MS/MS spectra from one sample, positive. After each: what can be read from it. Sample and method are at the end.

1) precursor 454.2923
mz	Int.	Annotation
313.272	100.0	C19H37O3+
454.293	99.9	C21H45NO7P+ (precursor)
436.275	19.2
282.277	18.4	C18H36NO+
314.274	15.8
393.241	9.6
283.275	9.2
315.280	7.9
216.063	7.8
98.986	5.2
155.009	5.1	C3H8O5P+
437.305	4.8
198.054	4.5
99.118	3.7
Result: Level 3: LPE 16:0 | C21H44NO7P | [M+H]+. The spectrum gives chain length, not branching or attachment site. Retention time: 505 s.

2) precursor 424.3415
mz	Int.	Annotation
424.341	100.0	C25H46NO4+ (precursor)
85.027	18.6	C4H5O2+
144.100	2.1	C7H14NO2+
97.100	1.6	C7H13+
83.085	1.0	C6H11+
263.237	0.9
81.069	0.8	C6H9+
86.032	0.7
95.084	0.7
365.267	0.6
245.227	0.6
Result: Composition C25H46NO4+; not identified further. Retention time: 509 s.

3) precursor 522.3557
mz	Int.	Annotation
184.072	100.0	C5H15NO4P+
522.354	59.9	C26H53NO7P+ (precursor)
339.288	33.0	C21H39O3+
124.999	7.5	C2H6O4P+
340.293	7.0
185.075	4.4
Result: Composition C26H53NO7P+; not identified further. Retention time: 510 s.

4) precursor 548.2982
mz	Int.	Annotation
363.289	100.0	C23H39O3+
548.298	87.2	C26H47NO9P+ (precursor)
546.354	84.2
184.072	69.5	C5H15NO4P+
530.288	23.1
106.048	23.0	C3H8NO3+
104.106	21.3	C5H14NO+
364.292	21.0
88.038	17.4	C3H6NO2+
289.255	14.9
443.254	13.7	C23H40O6P+
173.019	11.7	C3H10O6P+
376.283	8.8	C23H38NO3+
546.280	7.2
Result: Lipid LPS 20:3 (C26H46NO9P, [M+H]+); chains and positions are not fixed. Retention time: 510 s.

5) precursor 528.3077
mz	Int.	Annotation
528.308	100.0	C27H47NO7P+ (precursor)
387.288	31.0	C25H39O3+
510.297	18.6	C27H45NO6P+ (H2O lost)
340.293	16.3
388.290	5.7
511.301	3.7
339.288	3.4	C21H39O3+
184.074	3.0	C12H10NO+
356.297	3.0
133.101	2.2	C10H13+
131.084	2.0	C10H11+
216.063	2.0	C12H10NO3+
389.297	1.9
467.247	1.9
Result: Composition C27H47NO7P+; not identified further. Retention time: 512 s.

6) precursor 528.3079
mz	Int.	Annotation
528.308	100.0	C27H47NO7P+ (precursor)
387.288	34.3	C25H39O3+
510.299	22.2
388.291	7.4
511.303	4.1
340.290	4.0
356.292	3.1	C24H38NO+
313.254	3.0
216.060	1.7
339.288	1.6	C21H39O3+
173.021	1.5
512.305	1.5
159.116	1.4	C12H15+
163.147	1.4	C12H19+
Result: Level 3: LPE 22:5 | C27H46NO7P | [M+H]+. Retention time: 513 s.

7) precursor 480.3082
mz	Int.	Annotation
480.308	100.0	C23H47NO7P+ (precursor)
339.288	63.7	C21H39O3+
462.297	22.4	C23H45NO6P+ (H2O lost)
340.291	13.0
308.293	7.3	C20H38NO+
419.254	4.9	C21H40O6P+ (C2H7NO lost)
463.300	4.5
216.063	4.0
341.295	2.3
Result: Fragments are those of a lysophosphatidylethanolamine. Mass fits LPE 18:1, C23H46NO7P, as [M+H]+. The chain is known only by its carbons and double bonds. Retention time: 515 s.

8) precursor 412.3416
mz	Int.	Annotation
412.342	100.0	C24H46NO4+ (precursor)
85.027	26.4	C4H5O2+
144.101	5.6	C7H14NO2+
353.264	4.2	C21H37O4+ (C3H9N lost)
184.074	3.6
405.159	3.6
135.117	3.3
227.183	3.1
380.268	2.9
362.763	2.8
95.088	2.4
364.668	2.4
399.046	2.4
86.031	2.2
Result: [M+H]+ of CAR 17:1, C24H45NO4 (rule-based lipid annotation). Retention time: 516 s.

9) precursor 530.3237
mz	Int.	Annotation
389.304	100.0	C25H41O3+
530.324	33.4
390.306	26.3
184.074	8.3	C12H10NO+
121.098	4.4
361.272	4.4	C23H37O3+
107.083	3.9
391.309	3.8
104.105	3.7
528.318	3.5
Result: Composition C27H49NO7P+; not identified further. Retention time: 518 s.

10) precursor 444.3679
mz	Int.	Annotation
444.368	100.0	C25H50NO5+ (precursor)
85.028	14.8	C4H5O2+
145.048	4.7	C6H9O4+
144.099	1.8
367.285	1.6
103.038	1.2	C4H7O3+
184.073	0.9
83.084	0.6	C6H11+
139.108	0.5
86.034	0.5
385.293	0.5
Result: acylcarnitine; CAR 18:0;O; C25H49NO5; [M+H]+. Retention time: 519 s.

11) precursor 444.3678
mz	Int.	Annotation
444.368	100.0	C25H50NO5+ (precursor)
85.027	15.8	C4H5O2+
145.049	2.9	C6H9O4+
144.100	2.7	C7H14NO2+
367.286	1.7
86.030	1.0
385.299	0.8
Result: Fragments are those of a acylcarnitine. Mass fits CAR 18:0;O, C25H49NO5, as [M+H]+. Retention time: 520 s.

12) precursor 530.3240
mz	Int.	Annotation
530.323	100.0	C27H49NO7P+ (precursor)
389.304	36.9	C25H41O3+
512.315	15.9
390.312	8.0	C21H45NO3P+
487.288	4.8
358.306	4.4	C24H40NO+
173.021	4.2	C3H10O6P+
513.308	2.6
469.268	2.5	C25H42O6P+ (C2H7NO lost)
340.293	2.5
342.305	2.4
145.101	2.3
105.071	2.1
315.267	2.1	C22H35O+
Result: LPE 22:4, C27H48NO7P, [M+H]+; lysophosphatidylethanolamine by its class-specific fragments. Retention time: 523 s.

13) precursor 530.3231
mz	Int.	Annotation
530.324	100.0	C27H49NO7P+ (precursor)
389.304	43.0	C25H41O3+
512.313	11.5
390.310	8.3
358.310	7.2	C24H40NO+
513.317	4.7
315.268	3.8	C22H35O+
203.181	1.9
216.060	1.8	C5H15NO6P+
107.085	1.7	C8H11+
391.303	1.7
133.102	1.5
95.085	1.4
105.071	1.4
Result: Lipid: LPE 22:4 (C27H48NO7P, [M+H]+). Retention time: 524 s.

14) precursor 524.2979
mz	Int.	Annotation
339.288	100.0	C21H39O3+
522.353	61.6
524.298	45.7	C24H47NO9P+ (precursor)
184.072	43.0	C5H15NO4P+
340.292	24.7
419.254	18.8	C21H40O6P+
106.048	17.5	C3H8NO3+
506.287	17.0
352.283	13.1	C21H38NO3+
104.106	12.0	C5H14NO+
155.009	11.7	C3H8O5P+
88.038	11.1	C3H6NO2+
265.251	6.8	C18H33O+
173.019	6.8	C3H10O6P+
Result: Likely formula C24H46NO9P ([M+H]+, ion C24H47NO9P+). Retention time: 524 s.

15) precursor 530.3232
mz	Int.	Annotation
530.323	100.0	C27H49NO7P+ (precursor)
389.303	32.4	C25H41O3+
512.313	14.3
390.307	9.1
358.310	3.3
513.318	3.2
216.062	2.7	C5H15NO6P+
315.266	2.7	C22H35O+
487.275	1.5
469.266	1.3	C25H42O6P+ (C2H7NO lost)
133.099	1.2
173.021	1.1
Result: LPE 22:4, C27H48NO7P, [M+H]+; lysophosphatidylethanolamine by its class-specific fragments. Retention time: 525 s.

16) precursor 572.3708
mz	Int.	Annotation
572.370	100.0	C30H55NO7P+ (precursor)
184.072	66.7	C5H15NO4P+
104.106	16.9	C5H14NO+
124.999	7.7	C2H6O4P+
185.074	4.4
554.362	3.6
258.112	2.1
389.303	2.1
Result: lysophosphatidylcholine; LPC 22:4; C30H54NO7P; [M+H]+. Retention time: 527 s.

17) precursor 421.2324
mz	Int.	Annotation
421.232	100.0	C18H39NaO7P+ (precursor)
321.143	10.8	C12H27NaO6P+
146.981	4.9	C2H5NaO4P+
221.056	4.3
322.145	1.5
419.188	1.4
203.043	1.3	C6H13NaO4P+
222.055	0.5
Result: Likely formula C18H39O7P ([M+Na]+, ion C18H39NaO7P+). Retention time: 529 s.

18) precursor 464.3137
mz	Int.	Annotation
464.314	100.0	C23H47NO6P+ (precursor)
292.299	40.3	C20H38N+
310.310	11.4	C20H40NO+
293.304	8.2
390.274	6.9	C20H41NO4P+ (C3H6O2 lost)
446.307	4.9
184.069	2.6
311.310	2.1
155.008	1.6	C3H8O5P+
310.272	1.5
185.075	1.4
400.237	1.4
124.998	1.4
447.293	1.4
Result: Tentative: LPE O-18:2 (C23H46NO6P, [M+H]+). The chain is known only by its carbons and double bonds. Retention time: 529 s.

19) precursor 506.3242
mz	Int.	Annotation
184.073	100.0	C12H10NO+
104.106	55.4	C5H14NO+
506.323	40.3	C25H49NO7P+ (precursor)
365.305	25.2
124.998	9.8
86.097	9.0	C5H12N+
366.306	6.3
334.308	5.1	C22H40NO+
488.312	4.6	C25H47NO6P+ (H2O lost)
185.076	4.3
445.268	4.3	C23H42O6P+ (C2H7NO lost)
166.060	3.6
216.063	3.3
Result: Composition C25H49NO7P+; not identified further. Retention time: 530 s.

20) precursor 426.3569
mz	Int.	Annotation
426.357	100.0	C25H48NO4+ (precursor)
85.027	14.8	C4H5O2+
367.282	2.6	C22H39O4+ (C3H9N lost)
144.101	1.4	C7H14NO2+
265.250	0.8	C18H33O+
247.240	0.5
Result: Lipid: CAR 18:1 (C25H47NO4, [M+H]+). Retention time: 536 s.

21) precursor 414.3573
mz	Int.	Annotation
414.357	100.0	C24H48NO4+ (precursor)
85.027	24.7	C4H5O2+
355.282	8.1	C21H39O4+ (C3H9N lost)
371.162	3.2
144.101	2.5	C7H14NO2+
253.253	2.5
356.286	2.1
371.263	1.7
184.072	1.5
86.033	1.4
412.783	1.3
401.281	1.2
380.770	1.1
362.759	1.1
Result: Lipid: CAR 17:0 (C24H47NO4, [M+H]+). Branching and the place of the chain on the backbone are not determined. Retention time: 548 s.

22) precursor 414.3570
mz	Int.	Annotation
414.357	100.0	C24H48NO4+ (precursor)
85.027	25.6	C4H5O2+
355.284	7.0
144.102	4.0	C7H14NO2+
371.157	1.8
371.261	1.7
271.271	1.2
146.063	1.1
132.009	1.0
371.768	1.0
254.247	0.9
253.248	0.9
395.290	0.8
202.068	0.8
Result: CAR 17:0, C24H47NO4, [M+H]+; acylcarnitine by its class-specific fragments. Retention time: 549 s.

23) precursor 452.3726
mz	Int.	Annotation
452.374	100.0	C27H50NO4+ (precursor)
85.027	15.8	C4H5O2+
144.101	2.8	C7H14NO2+
97.100	1.8	C7H13+
184.068	1.1
135.116	1.1
123.117	1.0
83.084	1.0
450.349	0.7
86.030	0.7
95.086	0.6	C7H11+
151.112	0.6
291.266	0.5	C20H35O+
84.088	0.5
Result: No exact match. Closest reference: CAR 18:2 ([M+H]+ 424.3421), shifted by +28.0313 (+C2H4). Formula C27H49NO4, [M+H]+. The scaffold is a hypothesis. Retention time: 549 s.

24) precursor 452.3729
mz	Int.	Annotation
452.373	100.0	C27H50NO4+ (precursor)
85.028	16.2	C4H5O2+
144.099	1.0
291.265	0.9	C20H35O+
109.101	0.9	C8H13+
83.085	0.9	C6H11+
393.296	0.7	C24H41O4+ (C3H9N lost)
97.101	0.6
Result: Composition C27H50NO4+; not identified further. Retention time: 550 s.

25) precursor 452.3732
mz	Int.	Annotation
452.372	100.0	C27H50NO4+ (precursor)
85.027	19.9	C4H5O2+
144.101	2.9	C7H14NO2+
97.099	1.7
95.084	1.1	C7H11+
83.084	1.0	C6H11+
450.352	0.8
133.100	0.7
393.299	0.7
121.099	0.6
125.132	0.6
86.029	0.6
Result: acylcarnitine; CAR 20:2; C27H49NO4; [M+H]+. Double-bond position and branching are not determined. Retention time: 551 s.

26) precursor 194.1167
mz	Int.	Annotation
194.115	100.0	C11H16NO2+ (precursor)
135.043	42.0	C8H7O2+ (C3H9N lost)
95.072	10.7
107.073	10.7	C7H9N+•
152.937	8.7
115.958	7.8
170.944	7.5
176.104	7.2
81.072	7.0
133.087	7.0
134.993	6.7
107.044	6.1
99.981	4.6
110.955	4.3
Result: Likely formula C11H15NO2 ([M+H]+, ion C11H16NO2+). Retention time: 558 s.

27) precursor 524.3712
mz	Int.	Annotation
524.371	100.0	C26H55NO7P+ (precursor)
341.304	42.1	C21H41O3+
184.072	40.7	C5H15NO4P+
104.106	13.8	C5H14NO+
508.301	12.0
421.271	11.1
342.308	9.3
106.049	9.1	C3H8NO3+
88.038	6.4	C3H6NO2+
509.305	4.4
173.020	4.0	C3H10O6P+
506.357	3.1	C26H53NO6P+ (H2O lost)
124.999	2.9	C2H6O4P+
354.302	2.7
Result: Fragments are those of a lysophosphatidylcholine. Mass fits LPC 18:0, C26H54NO7P, as [M+H]+. Retention time: 558 s.

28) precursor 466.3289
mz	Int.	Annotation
466.328	100.0	C23H49NO6P+ (precursor)
294.315	27.4	C20H40N+
312.327	9.7
295.319	6.8
448.319	6.2
155.010	3.3	C3H8O5P+
198.051	2.3	C5H13NO5P+
313.330	1.8
392.295	1.7
423.289	1.4
184.071	1.2
464.386	1.2
463.307	0.8
Result: LPE O-18:1, C23H48NO6P, [M+H]+ (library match). Retention time: 564 s.

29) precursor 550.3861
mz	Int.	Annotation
550.387	100.0	C28H57NO7P+ (precursor)
184.072	66.1	C5H15NO4P+
104.107	26.4	C5H14NO+
124.999	6.9	C2H6O4P+
547.364	5.6
548.255	5.0
117.960	4.3
461.265	4.2
548.301	4.1
185.074	3.8
411.022	3.6
532.386	3.6
258.108	3.2	C8H21NO6P+
461.187	3.0
Result: [M+H]+ of LPC 20:1, C28H56NO7P (rule-based lipid annotation). Retention time: 564 s.

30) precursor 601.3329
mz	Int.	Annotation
341.304	100.0	C21H41O3+
583.321	21.8	C27H52O11P+ (H2O lost)
342.305	20.4
184.070	13.4
584.325	10.2
155.009	9.4	C3H8O5P+
565.317	6.8
335.078	4.7
421.273	4.5
343.310	4.4
583.438	3.7
267.267	3.3
Result: Lipid LPI 18:0 (C27H53O12P, [M+H]+); chains and positions are not fixed. Retention time: 566 s.

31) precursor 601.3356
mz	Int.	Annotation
341.304	100.0	C21H41O3+
583.320	21.3	C27H52O11P+ (H2O lost)
342.309	14.2
155.009	8.5	C3H8O5P+
584.335	7.5
184.072	6.3
565.316	6.0
585.335	4.3
335.071	4.0
109.029	3.4
261.038	3.2
539.418	3.2
173.021	3.1
601.332	3.1	C27H54O12P+ (precursor)
Result: Lipid LPI 18:0 (C27H53O12P, [M+H]+); chains and positions are not fixed. Retention time: 569 s.

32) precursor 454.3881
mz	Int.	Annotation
454.387	100.0	C27H52NO4+ (precursor)
85.028	10.7	C4H5O2+
395.313	1.6	C24H43O4+ (C3H9N lost)
144.100	1.0	C7H14NO2+
184.074	0.9
275.265	0.7
83.084	0.6	C6H11+
86.097	0.6
297.199	0.5
452.294	0.5
195.170	0.5
Result: CAR 20:1, C27H51NO4, [M+H]+; acylcarnitine by its class-specific fragments. Retention time: 580 s.

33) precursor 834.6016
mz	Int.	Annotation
184.072	100.0	C5H15NO4P+
834.606	23.3
185.074	5.3
651.534	3.8
Result: Fragments are those of a phosphatidylcholine. Mass fits PC 40:6, C48H84NO8P, as [M+H]+. Retention time: 580 s.

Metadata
Species: Mus musculus
MS platform: maXis
Project: CalTech murine model autism study
Tags: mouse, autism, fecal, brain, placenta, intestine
